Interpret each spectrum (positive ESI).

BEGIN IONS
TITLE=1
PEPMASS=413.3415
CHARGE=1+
95.0860 5 C7H11+
145.1013 6 C11H13+
173.0959 100 C12H13O+
175.1113 22 C12H15O+
191.1068 84 C12H15O2+
395.3302 25 C28H43O+ (H2O lost)
413.3408 73 C28H45O2+ precursor
END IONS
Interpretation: The ion is C28H45O2+. Class: Steroids and steroid derivatives. Observed at 17.5 min.

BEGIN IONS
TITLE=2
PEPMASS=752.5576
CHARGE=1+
81.0698 17 C6H9+
91.0541 21 C7H7+
95.0854 22 C7H11+
107.0853 13 C8H11+
119.0857 17 C9H11+
129.0545 11 C6H9O3+
133.1014 14 C10H13+
145.1010 6 C11H13+
150.0677 5
168.0782 100 C5H15NO3P+
171.1165 6 C13H15+
203.1793 16 C15H23+
294.3152 19 C20H40N+
307.2991 13 C21H39O+
361.2730 84 C23H37O3+
392.2922 52 C20H43NO4P+
611.5371 19 C41H71O3+
752.5563 95 C43H79NO7P+ precursor
END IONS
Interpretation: C43H79NO7P+; most likely C43H78NO7P as [M+H]+. No structure assigned. Class: Glycerophospholipids. Observed at 18.7 min.

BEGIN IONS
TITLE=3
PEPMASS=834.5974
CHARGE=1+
86.0965 3
137.0593 5 C8H9O2+
184.0730 100 C5H15NO4P+
249.1847 5 C16H25O2+
277.1793 24 C17H25O3+
617.4780 2
649.5009 3
802.4854 2
834.5990 16 C48H85NO8P+ precursor
END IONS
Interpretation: [M+H]+ of PC 40:6, C48H84NO8P (rule-based lipid annotation). Observed at 18.1 min.

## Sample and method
Species: Orbicella faveolata
MS platform: impact II
Preparation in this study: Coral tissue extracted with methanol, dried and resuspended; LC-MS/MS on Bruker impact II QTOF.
Treatment: amoxicillin and epoxy
Material: coral tissue extract
Time: Summer
Setting: ECA
Data set: Orbicella faveolata Coral Study (NSU Summer and Fall samples)
